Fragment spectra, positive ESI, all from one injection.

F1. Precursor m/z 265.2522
strong (>30%): 265.2523 [C18H33O+ precursor] 95.0860 [C7H11+] 81.0705 [C6H9+] 247.2421 [C18H31+ (loss of H2O)] 97.1016 [C7H13+] 83.0861 [C6H11+] 109.1015 [C8H13+] 121.1014 [C9H13+] 135.1170 [C10H15+]
medium (5-30%): 98.9846 149.1324 [C11H17+] 107.0860 [C8H11+] 93.0704 [C7H9+] 123.1171 [C9H15+] 111.1170 [C8H15+] 85.0290 163.1483 [C12H19+] 97.0653 [C6H9O+]
Interpretation: The ion is C18H33O+. Class: Fatty Acyls. Confidence 1.00. Retention time: 341 s.

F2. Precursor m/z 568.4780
strong (>30%): 89.0602 133.0860
medium (5-30%): 177.1120 85.1017 [C6H13+] 551.4511 [C30H63O8+ (loss of NH3)] 327.2008 [C14H31O8+] 117.0912 [C6H13O2+] 97.1016 [C7H13+]
weak (<5%): 83.0860 [C6H11+] 552.4546 313.3100 87.0446 [C4H7O2+] 111.1171 [C8H15+] 90.0635 134.0893 447.3469 221.1382 283.1747
Interpretation: The ion is C30H66NO8+. Confidence 1.00. Retention time: 361 s.

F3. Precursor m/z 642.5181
strong (>30%): 89.0602 [C4H9O2+] 133.0860
medium (5-30%): 177.1122 [C8H17O4+] 85.1017 [C6H13+] 117.0913 [C6H13O2+] 87.0446 [C4H7O2+] 85.0766 83.0860 [C6H11+] 97.1016 [C7H13+] 115.0755 [C6H11O2+] 625.4907 [C33H69O10+ (loss of NH3)] 447.3463 81.0704 [C6H9+] 299.2942 [C19H39O2+] 415.2541 [C18H39O10+]
weak (<5%): 90.0636 175.1332 [C9H19O3+] 95.0860
Interpretation: Ion C33H72NO10+, likely [M+NH4]+ of C33H68O10; structure open. Confidence 0.97. Retention time: 353 s.
Possible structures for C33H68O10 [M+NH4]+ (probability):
- CCCCCCCCCCCCCCCOCCOCCOCCOCCOCCOCCOCCOCCOCCO 0.51
- none of these 0.49

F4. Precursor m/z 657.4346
strong (>30%): 89.0602 133.0860
medium (5-30%): 177.1121 85.1017 [C6H13+] 117.0912 [C6H13O2+] 95.0859 [C7H11+] 109.1015 [C8H13+] 87.0446 [C4H7O2+] 81.0704 [C6H9+] 83.0861 [C6H11+] 107.0858 [C8H11+] 451.3206 [C30H43O3+] 97.1016 [C7H13+] 137.1325 [C10H17+] 641.4861 447.3462 [C28H47O4+] 639.4243 [C39H59O7+ (loss of H2O)] 125.0962
Interpretation: C39H61O8+ fits the precursor and fragments; [M+H]+ of C39H60O8. Structure not assigned. Retention time: 328 s.

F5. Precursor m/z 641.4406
strong (>30%): 89.0602 133.0860 137.1325 [C10H17+] 95.0860 [C7H11+]
medium (5-30%): 85.1017 [C6H13+] 155.1430 [C10H19O+] 109.1015 [C8H13+] 435.3256 [C30H43O2+] 81.0704 [C6H9+] 623.4305 [C39H59O6+ (loss of H2O)] 107.0858 [C8H11+] 177.1122 229.1588 [C16H21O+] 121.1013 [C9H13+] 453.3364 [C30H45O3+] 253.1946 [C19H25+] 117.0912 [C6H13O2+] 83.0861 [C6H11+]
Interpretation: The ion is C39H61O7+. This ion alone may not settle the call. Confidence 0.90. Retention time: 332 s.

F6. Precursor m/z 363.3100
strong (>30%): 89.0602 133.0860
medium (5-30%): 195.1226 [C8H19O5+] 85.1017 [C6H13+] 107.0707 [C4H11O3+] 177.1121 151.0965 [C6H15O4+]
weak (<5%): 90.0635 87.0446 83.0862 103.0394 97.1027 95.0870 134.0909 81.0705 196.1263 111.1183
Interpretation: The ion is C20H43O5+. Confidence 1.00. Retention time: 334 s.

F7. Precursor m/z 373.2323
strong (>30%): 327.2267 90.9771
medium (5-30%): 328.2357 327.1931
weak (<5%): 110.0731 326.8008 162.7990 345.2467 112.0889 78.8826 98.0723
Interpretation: Unknown. Retention time: 455 s.

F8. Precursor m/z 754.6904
strong (>30%): 95.0859 [C7H11+] 509.4555 [C32H61O4+] 495.4407 [C31H59O4+] 117.0912 [C6H13O2+] 481.4253 [C30H57O4+] 81.0705 [C6H9+] 109.1015 [C8H13+] 115.0757 [C6H11O2+] 523.4714 [C33H63O4+] 510.4609 101.0602 [C5H9O2+] 87.0446 [C4H7O2+] 83.0868 175.1329 [C9H19O3+] 89.0612 85.1018 [C6H13+]
medium (5-30%): 482.4276 99.0809 [C6H11O+]
Interpretation: The ion is C46H92NO6+. Confidence 0.99. Retention time: 397 s.

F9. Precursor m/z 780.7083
strong (>30%): 95.0860 [C7H11+] 81.0705 [C6H9+] 117.0913 [C6H13O2+] 509.4553 309.2794 [C20H37O2+] 87.0445 [C4H7O2+] 109.1026 83.0861 [C6H11+] 97.1015 [C7H13+] 115.0755 [C6H11O2+] 537.4850 175.1328 [C9H19O3+] 523.4819 123.1182 521.4678 85.1025
medium (5-30%): 535.4809 99.0820
Interpretation: Best ion formula, uncertain: C48H94NO6+. Retention time: 455 s.

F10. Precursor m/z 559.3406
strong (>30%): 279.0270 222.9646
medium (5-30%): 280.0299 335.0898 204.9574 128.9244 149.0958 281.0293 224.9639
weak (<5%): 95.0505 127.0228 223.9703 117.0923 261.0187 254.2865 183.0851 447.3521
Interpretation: No annotation. Retention time: 425 s.

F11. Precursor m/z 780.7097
strong (>30%): 117.0912 [C6H13O2+] 509.4570 [C32H61O4+] 95.0860 [C7H11+] 309.2842 175.1331 [C9H19O3+] 81.0704 [C6H9+] 109.1015 [C8H13+] 115.0769 87.0446 [C4H7O2+] 83.0860 [C6H11+] 97.1027 99.0809 [C6H11O+] 521.4569 [C33H61O4+] 535.4746 [C34H63O4+] 507.4395 523.4725 [C33H63O4+] 101.0603 [C5H9O2+]
medium (5-30%): 89.0602
Interpretation: The ion is C48H94NO6+. Confidence 0.98. Retention time: 411 s.

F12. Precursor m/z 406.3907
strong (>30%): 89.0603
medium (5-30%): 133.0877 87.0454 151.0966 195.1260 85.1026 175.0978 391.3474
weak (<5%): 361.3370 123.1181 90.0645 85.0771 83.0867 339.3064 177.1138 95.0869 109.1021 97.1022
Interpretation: Not annotated. Retention time: 372 s.

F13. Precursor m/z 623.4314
strong (>30%): 623.4319 [C39H59O6+ precursor]
medium (5-30%): 605.4198 [C39H57O5+ (loss of H2O)] 95.0860 [C7H11+] 107.0858 [C8H11+] 435.3256 [C30H43O2+] 119.0857 [C9H11+] 109.1015 [C8H13+] 105.0702 [C8H9+] 121.1013 [C9H13+] 81.0704 [C6H9+] 417.3145 [C30H41O+] 606.4240 133.1012 137.1324 [C10H17+] 83.0861 [C6H11+] 229.1587 [C16H21O+] 93.0703 [C7H9+] 203.1824
Interpretation: The ion is C39H59O6+. Confidence 0.96. Retention time: 332 s.

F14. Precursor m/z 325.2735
strong (>30%): 81.0704 [C6H9+] 95.0860 [C7H11+] 307.2628 [C20H35O2+ (loss of H2O)] 109.1015 [C8H13+] 83.0861 [C6H11+] 121.1013 [C9H13+] 123.1169 [C9H15+] 309.2778 97.1016 [C7H13+] 135.1168 [C10H15+]
medium (5-30%): 107.0859 [C8H11+] 93.0703 [C7H9+] 137.1325 [C10H17+] 308.2701 89.0602 149.1325 [C11H17+] 308.2999 79.0548 [C6H7+]
Interpretation: Level 3: related to FA 20:3, with +H2O (+18.0106 Da). (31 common, 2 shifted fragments) That gives C20H37O3+. Likely change: water added: a hydrated form, or a less dehydrated ion of the same compound. The scaffold is a hypothesis. Retention time: 337 s.

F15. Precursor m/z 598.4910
strong (>30%): 89.0602 133.0860
medium (5-30%): 177.1120 85.1017 [C6H13+] 117.0913 [C6H13O2+] 87.0446 [C4H7O2+] 581.4614 [C31H65O9+ (loss of NH3)] 97.1015 [C7H13+] 371.2270 [C16H35O9+] 90.0635 134.0894
weak (<5%): 83.0860 [C6H11+] 299.2995 447.3484 582.4683 598.4912 [C31H68NO9+ precursor] 111.1185 343.3258
Interpretation: The ion is C31H68NO9+. Confidence 1.00. Retention time: 378 s.

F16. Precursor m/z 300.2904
strong (>30%): 95.0860 [C7H11+] 283.2626 300.2897 [C18H38NO2+ precursor] 83.0861 [C6H11+] 97.1016 [C7H13+] 109.1015 [C8H13+] 81.0705 [C6H9+] 245.2262 123.1186 133.1013 111.1184 263.2361 121.1015 [C9H13+]
medium (5-30%): 85.1017 [C6H13+] 284.2711 135.1171 [C10H15+] 161.1323 [C12H17+] 147.1170 [C11H15+]
Interpretation: The ion is C18H38NO2+. Confidence 1.00. Retention time: 337 s.

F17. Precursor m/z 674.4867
strong (>30%): 213.1119 [C11H17O4+] 227.1313 [C15H17NO+•] 383.2064 117.0913 [C6H13O2+] 83.0861 [C6H11+] 401.2170 [C20H33O8+] 125.0962 189.1122 [C9H17O4+] 175.0990 [C11H13NO+•] 97.1016 [C7H13+] 639.4465 [C36H63O9+ (loss of H2O + NH3)] 483.3664 469.3535 [C27H49O6+] 111.0807 [C7H11O+] 87.0446 [C4H7O2+] 115.0756 [C6H11O2+] 81.0705 [C6H9+] 95.0870
Interpretation: The ion is C36H68NO10+. Class: Glycerolipids. Confidence 1.00. Retention time: 356 s.

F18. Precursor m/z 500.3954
strong (>30%): 209.1171 [C12H17O3+] 465.3570 [C28H49O5+ (loss of H2O + NH3)] 81.0704 [C6H9+] 167.1066 [C10H15O2+]
medium (5-30%): 466.3601 191.1065 [C12H15O2+] 149.0961 [C10H13O+] 101.0600 [C5H9O2+] 163.1117 [C11H15O+] 109.1014 [C8H13+] 210.1204 89.0611 95.0860 [C7H11+] 129.0545 [C6H9O3+] 227.1276 [C12H19O4+] 121.1016 [C9H13+] 125.0601 [C7H9O2+] 419.1533
Interpretation: Ion C28H54NO6+, likely [M+NH4]+ of C28H50O6; structure open. Confidence 0.97. Retention time: 358 s.

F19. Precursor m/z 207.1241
strong (>30%): 165.1134 [C8H13N4+ (loss of C2H2O)] 115.9643 207.1238 [C10H15N4O+ precursor] 124.0870 [C6H10N3+ (loss of C4H5NO)] 148.0868 [C8H10N3+ (loss of C2H5NO)] 166.0974 [C8H12N3O+ (loss of C2H3N)]
medium (5-30%): 80.9484 133.9747 117.9597 83.0609 [C4H7N2+] 149.0709 [C8H9N2O+ (loss of C2H6N2)] 166.1167 135.9701 125.0712 [C6H9N2O+ (loss of C4H6N2)] 184.0017 82.9455 107.0607 [C6H7N2+] 150.0657 [C7H8N3O+ (loss of C3H7N)]
Interpretation: The ion is C10H15N4O+. Confidence 0.95. Retention time: 466 s.

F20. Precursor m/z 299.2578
strong (>30%): 95.0860 [C7H11+] 97.1016 [C7H13+] 83.0861 [C6H11+] 81.0704 [C6H9+] 109.1014 [C8H13+] 299.2580 [C18H35O3+ precursor] 111.1171 [C8H15+] 133.1012 99.0808 [C6H11O+] 123.1170 [C9H15+] 263.2367 [C18H31O+ (loss of 2 H2O)] 245.2261 [C18H29+ (loss of 3 H2O)] 121.1013 [C9H13+]
medium (5-30%): 173.1324 135.1168 [C10H15+] 147.1167 [C11H15+] 149.1324 [C11H17+] 107.0858 [C8H11+]
Interpretation: The ion is C18H35O3+. Confidence 1.00. Retention time: 329 s.

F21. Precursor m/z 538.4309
strong (>30%): 103.0393 [C4H7O3+] 89.0602 413.3235 133.0860
medium (5-30%): 103.0757 [C5H11O2+] 85.1017 [C6H13+] 87.0445 [C4H7O2+] 147.1016 [C7H15O3+] 414.3273 117.0911 [C6H13O2+] 297.1537 131.0720 177.1126 97.1017 [C7H13+] 147.0650 [C6H11O4+] 83.0860 [C6H11+] 112.0883 521.4048 [C28H57O8+ (loss of NH3)]
Interpretation: Ion C28H60NO8+, likely [M+NH4]+ of C28H56O8; structure open. Confidence 0.99. Retention time: 356 s.
Possible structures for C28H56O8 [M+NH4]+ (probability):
- CCCCCCCCCCCCCCCCOCCOCCOCCOCCOCCOCC(=O)O 0.27
- none of these 0.73

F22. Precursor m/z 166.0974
strong (>30%): 124.0870 [C6H10N3+ (loss of C2H2O)] 166.0972 [C8H12N3O+ precursor]
medium (5-30%): 148.0868 [C8H10N3+ (loss of H2O)] 83.0609 [C4H7N2+ (loss of C4H5NO)] 125.0822 107.0607 [C6H7N2+ (loss of C2H5NO)] 125.0710 [C6H9N2O+ (loss of C2H3N)] 125.0905
weak (<5%): 149.0921
Interpretation: The ion is C8H12N3O+. Confidence 0.99. Retention time: 465 s.

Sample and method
Source given for the study: environmental samples
Mass spectrometer: Q Exactive
Study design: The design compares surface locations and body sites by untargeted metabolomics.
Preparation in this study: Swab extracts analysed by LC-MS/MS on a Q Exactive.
Sample: material: car surface swab; area: passenger
Project: MS Human habitat Group 3
MassIVE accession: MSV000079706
